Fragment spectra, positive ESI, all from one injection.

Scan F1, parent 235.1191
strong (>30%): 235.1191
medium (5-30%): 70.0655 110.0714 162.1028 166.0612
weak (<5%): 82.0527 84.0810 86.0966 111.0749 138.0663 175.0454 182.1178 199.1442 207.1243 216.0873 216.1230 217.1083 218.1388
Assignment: Tentative: Cyclo(his-pro) (C11H14N4O2, [M+H]+), O=C1NC(Cc2cnc[nH]2)C(=O)N2CCCC12, or a close isomer. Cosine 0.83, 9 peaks. It comes off at 0.3 min.
Peaks:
  m/z 235.1191 precursor
  m/z 217.1083 C11H13N4O+ loss of H2O
  m/z 207.1243 C10H15N4O+ loss of CO
  m/z 166.0612 C7H8N3O2+ loss of C4H7N
  m/z 162.1028 C9H12N3+ loss of C2H3NO2
  m/z 138.0663 C6H8N3O+ loss of C5H7NO
  m/z 110.0714 C5H8N3+
  m/z 70.0655 C4H8N+

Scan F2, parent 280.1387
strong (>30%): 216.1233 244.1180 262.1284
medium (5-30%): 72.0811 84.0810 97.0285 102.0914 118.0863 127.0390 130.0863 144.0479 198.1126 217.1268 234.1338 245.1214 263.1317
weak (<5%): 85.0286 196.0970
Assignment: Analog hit: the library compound | CC(C)(C)C(N)C(=O)OCC(=O)C(O)C(O)C(O)CO | [M+H]+ | delta -14.0157 | -CH2. Likely C11H21NO7, observed as [M+H]+. The scaffold is a hypothesis. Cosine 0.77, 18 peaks. It comes off at 0.3 min.
Peaks:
  m/z 262.1284 C11H20NO6+ loss of H2O
  m/z 244.1180 C11H18NO5+ loss of 2 H2O
  m/z 234.1338 C10H20NO5+ loss of CH2O2
  m/z 216.1233 C10H18NO4+ loss of CH2O2 + H2O
  m/z 198.1126 C10H16NO3+ loss of CH6O4
  m/z 196.0970 C10H14NO3+ loss of CH8O4
  m/z 130.0863 C6H12NO2+
  m/z 118.0863 C5H12NO2+
  m/z 102.0914 C5H12NO+
  m/z 97.0285 C5H5O2+
  m/z 85.0286 C4H5O2+
  m/z 84.0810 C5H10N+
  m/z 72.0811 C4H10N+

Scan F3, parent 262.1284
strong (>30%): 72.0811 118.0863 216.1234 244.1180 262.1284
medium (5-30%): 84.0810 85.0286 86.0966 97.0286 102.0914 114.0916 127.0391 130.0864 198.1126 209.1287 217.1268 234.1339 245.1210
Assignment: Composition C11H20NO6+; not identified further. Confidence 1.00. Co-elutes with F2, which gives this ion as a fragment: possibly formed in the source. It comes off at 0.3 min.
Peaks:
  m/z 262.1284 precursor
  m/z 244.1180 C11H18NO5+ loss of H2O
  m/z 234.1339 C10H20NO5+ loss of CO
  m/z 216.1234 C10H18NO4+ loss of CH2O2
  m/z 198.1126 C10H16NO3+ loss of CH2O2 + H2O
  m/z 130.0864 C6H12NO2+
  m/z 127.0391 C6H7O3+
  m/z 118.0863 C5H12NO2+
  m/z 114.0916 C6H12NO+
  m/z 102.0914 C5H12NO+
  m/z 97.0286 C5H5O2+
  m/z 86.0966 C5H12N+
  m/z 85.0286 C4H5O2+
  m/z 84.0810 C5H10N+
  m/z 72.0811 C4H10N+

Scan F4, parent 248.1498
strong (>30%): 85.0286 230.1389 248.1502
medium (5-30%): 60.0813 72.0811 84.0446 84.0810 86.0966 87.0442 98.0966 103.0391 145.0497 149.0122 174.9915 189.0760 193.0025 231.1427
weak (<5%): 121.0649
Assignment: Lipid: CAR 4:0;O (C11H21NO5, [M+H]+). It comes off at 0.4 min.
Peaks:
  m/z 248.1502 precursor
  m/z 230.1389 C11H20NO4+ loss of H2O
  m/z 189.0760 C8H13O5+ loss of C3H9N
  m/z 145.0497 C6H9O4+
  m/z 121.0649 C8H9O+
  m/z 103.0391 C4H7O3+
  m/z 98.0966 C6H12N+
  m/z 87.0442 C4H7O2+
  m/z 86.0966 C5H12N+
  m/z 85.0286 C4H5O2+
  m/z 84.0810 C5H10N+
  m/z 84.0446 C4H6NO+
  m/z 72.0811 C4H10N+
  m/z 60.0813 C3H10N+

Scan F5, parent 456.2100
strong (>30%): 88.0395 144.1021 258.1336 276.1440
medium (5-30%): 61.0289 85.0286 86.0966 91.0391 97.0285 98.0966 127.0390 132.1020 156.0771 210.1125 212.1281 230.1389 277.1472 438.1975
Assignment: Ion C18H34NO12+, likely [M+H]+ of C18H33NO12; structure open. Confidence 0.96. It comes off at 0.4 min.
Candidates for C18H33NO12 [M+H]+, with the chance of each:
  CC(C)CC(NCC1(O)OCC(O)C(OC2OC(CO)C(O)C(O)C2O)C1O)C(=O)O (23%)
  CC(C)CC(NCC1(O)OC(CO)C(OC2OC(CO)C(O)C(O)C2O)C1O)C(=O)O (13%)
  none of these (64%)
Peaks:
  m/z 438.1975 C18H32NO11+ loss of H2O
  m/z 276.1440 C12H22NO6+
  m/z 258.1336 C12H20NO5+
  m/z 230.1389 C11H20NO4+
  m/z 212.1281 C11H18NO3+
  m/z 210.1125 C11H16NO3+
  m/z 144.1021 C7H14NO2+
  m/z 132.1020 C6H14NO2+
  m/z 127.0390 C6H7O3+
  m/z 98.0966 C6H12N+
  m/z 97.0285 C5H5O2+
  m/z 91.0391 C3H7O3+
  m/z 88.0395 C3H6NO2+
  m/z 86.0966 C5H12N+
  m/z 85.0286 C4H5O2+
  m/z 61.0289 C2H5O2+

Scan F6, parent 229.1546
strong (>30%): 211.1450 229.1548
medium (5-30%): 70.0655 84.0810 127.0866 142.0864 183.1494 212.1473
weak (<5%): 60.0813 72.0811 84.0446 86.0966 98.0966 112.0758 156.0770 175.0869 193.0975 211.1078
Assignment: Ion C11H21N2O3+, likely [M+H]+ of C11H20N2O3; structure open. Confidence 0.72. It comes off at 0.4 min.
Peaks:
  m/z 229.1548 precursor
  m/z 211.1450 C11H19N2O2+ loss of H2O
  m/z 183.1494 C10H19N2O+ loss of CH2O2
  m/z 142.0864 C7H12NO2+ loss of C4H9NO
  m/z 127.0866 C6H11N2O+
  m/z 112.0758 C6H10NO+
  m/z 98.0966 C6H12N+
  m/z 86.0966 C5H12N+
  m/z 84.0810 C5H10N+
  m/z 84.0446 C4H6NO+
  m/z 72.0811 C4H10N+
  m/z 70.0655 C4H8N+
  m/z 60.0813 C3H10N+

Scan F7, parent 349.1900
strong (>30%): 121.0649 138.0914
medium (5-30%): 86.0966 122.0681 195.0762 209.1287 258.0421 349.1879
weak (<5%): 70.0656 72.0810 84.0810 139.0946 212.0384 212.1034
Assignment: Unassigned. It comes off at 0.4 min.

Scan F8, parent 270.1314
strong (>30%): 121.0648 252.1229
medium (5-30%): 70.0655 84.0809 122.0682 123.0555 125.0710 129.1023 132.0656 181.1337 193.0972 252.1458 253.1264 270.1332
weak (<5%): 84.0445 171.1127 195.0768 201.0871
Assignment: Ion C13H20NO5+, likely [M+H]+ of C13H19NO5; structure open. Confidence 0.93. It comes off at 0.4 min.
Peaks:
  m/z 270.1332 precursor
  m/z 252.1229 C13H18NO4+ loss of H2O
  m/z 132.0656 C5H10NO3+
  m/z 121.0648 C8H9O+
  m/z 84.0809 C5H10N+
  m/z 70.0655 C4H8N+

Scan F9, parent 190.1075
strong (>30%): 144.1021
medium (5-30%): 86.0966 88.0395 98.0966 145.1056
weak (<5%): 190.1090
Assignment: Composition C8H16NO4+; not identified further. Confidence 1.00. It comes off at 0.4 min.
Peaks:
  m/z 190.1090 precursor
  m/z 144.1021 C7H14NO2+ loss of CH2O2
  m/z 98.0966 C6H12N+ loss of C2H4O4
  m/z 88.0395 C3H6NO2+
  m/z 86.0966 C5H12N+

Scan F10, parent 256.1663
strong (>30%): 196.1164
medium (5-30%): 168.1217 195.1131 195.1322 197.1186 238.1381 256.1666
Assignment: No confident match or formula. It comes off at 0.4 min.

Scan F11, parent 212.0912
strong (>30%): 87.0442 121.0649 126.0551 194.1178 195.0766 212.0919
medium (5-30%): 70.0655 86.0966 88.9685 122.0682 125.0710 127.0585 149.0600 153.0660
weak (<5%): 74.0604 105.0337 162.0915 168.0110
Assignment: Composition C10H14NO4+; not identified further. Confidence 0.95. It comes off at 0.5 min.
Peaks:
  m/z 212.0919 precursor
  m/z 149.0600 C9H9O2+ loss of CH5NO2
  m/z 126.0551 C6H8NO2+ loss of C4H6O2
  m/z 121.0649 C8H9O+ loss of C2H5NO3
  m/z 105.0337 C7H5O+
  m/z 87.0442 C4H7O2+
  m/z 74.0604 C3H8NO+
  m/z 70.0655 C4H8N+

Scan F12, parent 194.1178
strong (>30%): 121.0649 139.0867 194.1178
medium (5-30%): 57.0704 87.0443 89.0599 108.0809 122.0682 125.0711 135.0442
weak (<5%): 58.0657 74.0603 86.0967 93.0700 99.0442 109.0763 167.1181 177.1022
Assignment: Composition C11H16NO2+; not identified further. Confidence 0.99. It comes off at 0.5 min.
Candidates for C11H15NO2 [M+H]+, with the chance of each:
  N-[2-(4-hydroxyphenyl)ethyl]-N-methylacetamide, CC(=O)N(C)CCc1ccc(O)cc1 (16%)
  N-[2-(4-hydroxyphenyl)ethyl]propanamide, CCC(=O)NCCc1ccc(O)cc1 (4%)
  none of these (80%)
Peaks:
  m/z 194.1178 precursor
  m/z 135.0442 C8H7O2+ loss of C3H9N
  m/z 121.0649 C8H9O+ loss of C3H7NO
  m/z 108.0809 C7H10N+ loss of C4H6O2
  m/z 99.0442 C5H7O2+ loss of C6H9N
  m/z 87.0443 C4H7O2+
  m/z 74.0603 C3H8NO+
  m/z 58.0657 C3H8N+
  m/z 57.0704 C4H9+

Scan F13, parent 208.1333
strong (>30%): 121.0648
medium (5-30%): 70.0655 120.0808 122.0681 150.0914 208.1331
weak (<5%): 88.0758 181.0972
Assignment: Composition C12H18NO2+; not identified further. Confidence 1.00. It comes off at 0.6 min.
Peaks:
  m/z 208.1331 precursor
  m/z 150.0914 C9H12NO+ loss of C3H6O
  m/z 121.0648 C8H9O+ loss of C4H9NO
  m/z 120.0808 C8H10N+ loss of C4H8O2
  m/z 70.0655 C4H8N+

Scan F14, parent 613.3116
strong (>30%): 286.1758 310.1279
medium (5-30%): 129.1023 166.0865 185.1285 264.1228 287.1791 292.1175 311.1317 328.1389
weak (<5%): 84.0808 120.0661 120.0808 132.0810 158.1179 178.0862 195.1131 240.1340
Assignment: No annotation. It comes off at 0.6 min.

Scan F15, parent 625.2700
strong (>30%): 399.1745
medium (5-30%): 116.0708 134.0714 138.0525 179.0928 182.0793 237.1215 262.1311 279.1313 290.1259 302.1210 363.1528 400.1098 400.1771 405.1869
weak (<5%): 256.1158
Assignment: No annotation. It comes off at 0.6 min.

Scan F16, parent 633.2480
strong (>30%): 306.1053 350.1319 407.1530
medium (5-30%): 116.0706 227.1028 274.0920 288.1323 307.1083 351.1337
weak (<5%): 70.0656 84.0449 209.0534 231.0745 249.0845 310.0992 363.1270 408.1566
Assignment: Unassigned. It comes off at 0.6 min.

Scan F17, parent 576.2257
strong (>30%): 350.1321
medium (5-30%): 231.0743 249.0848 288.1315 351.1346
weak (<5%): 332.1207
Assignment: Not annotated. It comes off at 0.6 min.

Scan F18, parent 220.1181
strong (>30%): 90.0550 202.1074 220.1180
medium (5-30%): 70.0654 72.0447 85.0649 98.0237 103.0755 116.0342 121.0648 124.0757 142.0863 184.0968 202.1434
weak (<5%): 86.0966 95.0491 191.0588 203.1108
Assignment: Neutral formula C9H17NO5 ([M+H]+); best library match pantothenic acid, SMILES CC(C)(CO)C(O)C(=O)NCCC(=O)O. It comes off at 0.6 min.
Peaks:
  m/z 220.1180 precursor
  m/z 202.1074 C9H16NO4+ loss of H2O
  m/z 184.0968 C9H14NO3+ loss of 2 H2O
  m/z 142.0863 C7H12NO2+ loss of C2H6O3
  m/z 124.0757 C7H10NO+ loss of C2H8O4
  m/z 116.0342 C4H6NO3+ from *C(=O)NCCC(=O)O
  m/z 103.0755 C5H11O2+ from *C(O)C(C)(C)CO
  m/z 98.0237 C4H4NO2+
  m/z 95.0491 C6H7O+
  m/z 90.0550 C3H8NO2+
  m/z 86.0966 C5H12N+
  m/z 85.0649 C5H9O+
  m/z 72.0447 C3H6NO+

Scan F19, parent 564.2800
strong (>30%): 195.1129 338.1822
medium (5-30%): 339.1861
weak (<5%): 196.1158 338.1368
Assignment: Unknown. It comes off at 0.7 min.

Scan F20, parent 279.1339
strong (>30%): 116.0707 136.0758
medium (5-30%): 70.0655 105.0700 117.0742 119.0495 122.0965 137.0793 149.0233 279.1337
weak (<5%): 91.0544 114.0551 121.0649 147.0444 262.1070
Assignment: C14H18N2O4, seen as [M+H]+. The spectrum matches tyrosyl-proline, NC(Cc1ccc(O)cc1)C(=O)N1CCCC1C(=O)O (MSI level 2). It comes off at 0.7 min.
Peaks:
  m/z 279.1337 precursor
  m/z 262.1070 C14H16NO4+ loss of NH3
  m/z 149.0233 C8H5O3+
  m/z 147.0444 C9H7O2+
  m/z 136.0758 C8H10NO+ tyrosine immonium
  m/z 121.0649 C8H9O+
  m/z 119.0495 C8H7O+
  m/z 116.0707 C5H10NO2+ from *N1CCCC1C(=O)O
  m/z 114.0551 C5H8NO2+ from *N1CCCC1C(=O)O
  m/z 91.0544 C7H7+ benzyl/tropylium
  m/z 70.0655 C4H8N+ pyrrolinium (proline/pyrrolidine immonium)

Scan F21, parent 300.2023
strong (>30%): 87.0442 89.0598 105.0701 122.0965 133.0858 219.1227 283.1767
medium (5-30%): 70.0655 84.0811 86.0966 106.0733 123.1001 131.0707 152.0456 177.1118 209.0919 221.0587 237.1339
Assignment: Composition C12H30NO7+; not identified further. Likely class: Organooxygen compounds. Confidence 1.00. It comes off at 0.8 min.
Peaks:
  m/z 283.1767 C12H27O7+ loss of NH3
  m/z 237.1339 C10H21O6+ loss of C2H9NO
  m/z 219.1227 C10H19O5+ loss of C2H11NO2
  m/z 133.0858 C6H13O3+
  m/z 131.0707 C6H11O3+
  m/z 105.0701 C8H9+
  m/z 89.0598 C4H9O2+
  m/z 87.0442 C4H7O2+

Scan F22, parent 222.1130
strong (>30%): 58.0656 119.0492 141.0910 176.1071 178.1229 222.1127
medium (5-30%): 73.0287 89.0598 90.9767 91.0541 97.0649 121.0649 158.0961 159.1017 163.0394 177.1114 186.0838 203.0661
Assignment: Ion C12H16NO3+, likely [M+H]+ of C12H15NO3; structure open. Confidence 0.88. It comes off at 0.8 min.
Peaks:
  m/z 222.1127 precursor
  m/z 178.1229 C11H16NO+ loss of CO2
  m/z 176.1071 C11H14NO+ loss of CH2O2
  m/z 163.0394 C9H7O3+ loss of C3H9N
  m/z 158.0961 C11H12N+ loss of CH2O2 + H2O
  m/z 141.0910 C8H13O2+ loss of C4H3NO
  m/z 121.0649 C8H9O+
  m/z 119.0492 C8H7O+
  m/z 97.0649 C6H9O+
  m/z 91.0541 C7H7+
  m/z 73.0287 C3H5O2+
  m/z 58.0656 C3H8N+

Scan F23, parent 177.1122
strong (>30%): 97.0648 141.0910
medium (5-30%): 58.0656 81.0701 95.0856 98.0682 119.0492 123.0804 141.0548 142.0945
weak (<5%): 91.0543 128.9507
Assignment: Ion C8H17O4+, likely [M+H]+ of C8H16O4; structure open. Confidence 0.97. It comes off at 0.8 min.
Candidates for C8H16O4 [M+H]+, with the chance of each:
  CC(O)C1(O)CCC(O)OC1C (in silico) (18%)
  2,3-Dihydropyrenophorolic acid, CC(O)CCC(O)CCC(=O)O (4%)
  none of these (78%)
Peaks:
  m/z 141.0910 C8H13O2+ loss of 2 H2O
  m/z 123.0804 C8H11O+ loss of 3 H2O
  m/z 97.0648 C6H9O+ loss of C2H8O3
  m/z 95.0856 C7H11+ loss of CH6O4
  m/z 81.0701 C6H9+ loss of C2H8O4

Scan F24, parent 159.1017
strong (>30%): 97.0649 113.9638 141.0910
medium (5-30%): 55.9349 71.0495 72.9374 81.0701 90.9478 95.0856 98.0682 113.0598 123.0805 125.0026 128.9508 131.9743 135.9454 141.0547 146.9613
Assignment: Ion C8H15O3+, likely [M+H]+ of C8H14O3; structure open. Confidence 0.98. It comes off at 0.8 min.
Peaks:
  m/z 141.0910 C8H13O2+ loss of H2O
  m/z 123.0805 C8H11O+ loss of 2 H2O
  m/z 113.0598 C6H9O2+ loss of C2H6O
  m/z 97.0649 C6H9O+ loss of C2H6O2
  m/z 95.0856 C7H11+ loss of CH2O2 + H2O
  m/z 81.0701 C6H9+ loss of C2H6O3
  m/z 71.0495 C4H7O+ loss of C4H8O2

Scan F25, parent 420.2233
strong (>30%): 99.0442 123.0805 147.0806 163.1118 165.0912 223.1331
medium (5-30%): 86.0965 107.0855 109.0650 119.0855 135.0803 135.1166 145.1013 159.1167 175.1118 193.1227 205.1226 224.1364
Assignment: Ion C19H34NO9+, likely [M+NH4]+ of C19H30O9; structure open. Confidence 0.93. It comes off at 0.8 min.
Peaks:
  m/z 223.1331 C13H19O3+
  m/z 205.1226 C13H17O2+
  m/z 193.1227 C12H17O2+
  m/z 175.1118 C12H15O+
  m/z 165.0912 C10H13O2+
  m/z 163.1118 C11H15O+
  m/z 159.1167 C12H15+
  m/z 147.0806 C10H11O+
  m/z 145.1013 C11H13+
  m/z 135.1166 C10H15+
  m/z 135.0803 C9H11O+
  m/z 123.0805 C8H11O+
  m/z 119.0855 C9H11+
  m/z 109.0650 C7H9O+
  m/z 107.0855 C8H11+
  m/z 99.0442 C5H7O2+

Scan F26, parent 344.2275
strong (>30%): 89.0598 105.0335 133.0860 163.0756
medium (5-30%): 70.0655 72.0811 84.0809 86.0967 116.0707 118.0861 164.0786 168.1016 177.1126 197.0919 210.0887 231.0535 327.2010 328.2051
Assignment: Composition C14H34NO8+; not identified further. Confidence 0.99. It comes off at 0.9 min.
Peaks:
  m/z 327.2010 C14H31O8+ loss of NH3
  m/z 177.1126 C8H17O4+
  m/z 168.1016 C9H14NO2+
  m/z 163.0756 C10H11O2+
  m/z 133.0860 C6H13O3+
  m/z 105.0335 C7H5O+
  m/z 89.0598 C4H9O2+

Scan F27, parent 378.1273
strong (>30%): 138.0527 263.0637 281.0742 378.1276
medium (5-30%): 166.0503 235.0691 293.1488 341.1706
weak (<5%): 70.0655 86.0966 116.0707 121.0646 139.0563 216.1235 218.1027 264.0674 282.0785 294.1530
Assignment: Ion C15H21N3NaO7+, likely [M+Na]+ of C15H21N3O7; structure open. Confidence 0.97. It comes off at 0.9 min.
Candidates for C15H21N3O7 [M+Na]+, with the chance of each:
  O=C(O)CCC(NC(=O)C1CCC(=O)N1)C(=O)N1CCCC1C(=O)O (in silico) (19%)
  none of these (81%)
Peaks:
  m/z 378.1276 precursor
  m/z 281.0742 C10H14N2NaO6+ loss of C5H7NO
  m/z 263.0637 C10H12N2NaO5+
  m/z 235.0691 C9H12N2NaO4+
  m/z 218.1027 C9H16NO5+
  m/z 216.1235 C10H18NO4+
  m/z 166.0503 C8H8NO3+
  m/z 138.0527 C5H9NNaO2+
  m/z 121.0646 C8H9O+
  m/z 116.0707 C5H10NO2+
  m/z 86.0966 C5H12N+
  m/z 70.0655 C4H8N+

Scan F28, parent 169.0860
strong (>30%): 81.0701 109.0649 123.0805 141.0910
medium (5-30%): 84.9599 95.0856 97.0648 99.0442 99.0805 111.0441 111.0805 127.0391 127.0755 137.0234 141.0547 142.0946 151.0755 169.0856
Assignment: Composition C9H13O3+; not identified further. Confidence 1.00. It comes off at 0.9 min.
Peaks:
  m/z 169.0856 precursor
  m/z 151.0755 C9H11O2+ loss of H2O
  m/z 141.0910 C8H13O2+ loss of CO
  m/z 141.0547 C7H9O3+ loss of C2H4
  m/z 127.0755 C7H11O2+ loss of C2H2O
  m/z 127.0391 C6H7O3+ loss of C3H6
  m/z 123.0805 C8H11O+ loss of CH2O2
  m/z 111.0805 C7H11O+ loss of C2H2O2
  m/z 111.0441 C6H7O2+ loss of C3H6O
  m/z 109.0649 C7H9O+ loss of C2H4O2
  m/z 99.0805 C6H11O+ loss of C3H2O2
  m/z 99.0442 C5H7O2+ loss of C4H6O
  m/z 97.0648 C6H9O+ loss of C3H4O2
  m/z 95.0856 C7H11+ loss of C2H2O3
  m/z 81.0701 C6H9+ loss of C3H4O3

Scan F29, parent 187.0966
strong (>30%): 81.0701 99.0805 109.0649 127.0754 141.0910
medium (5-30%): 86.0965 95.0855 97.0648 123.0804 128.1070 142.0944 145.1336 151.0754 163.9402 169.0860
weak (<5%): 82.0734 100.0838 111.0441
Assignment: Ion C9H15O4+, likely [M+H]+ of C9H14O4; structure open. Confidence 0.94. It comes off at 0.9 min.
Peaks:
  m/z 169.0860 C9H13O3+ loss of H2O
  m/z 151.0754 C9H11O2+ loss of 2 H2O
  m/z 141.0910 C8H13O2+ loss of CH2O2
  m/z 127.0754 C7H11O2+ loss of C2H4O2
  m/z 123.0804 C8H11O+ loss of CH2O2 + H2O
  m/z 111.0441 C6H7O2+ loss of C3H8O2
  m/z 109.0649 C7H9O+ loss of C2H6O3
  m/z 99.0805 C6H11O+ loss of C3H4O3
  m/z 97.0648 C6H9O+ loss of C3H6O3
  m/z 95.0855 C7H11+ loss of C2H4O4
  m/z 81.0701 C6H9+

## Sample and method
Species: Homo sapiens
Acquired on: Q Exactive
This injection: extract: ethanol-water (9:1); material: feces; method: C18 reverse phase, positive ESI, Q Exactive; time: day 14
Tags: SEED, untargeted metabolomics, fecal
MassIVE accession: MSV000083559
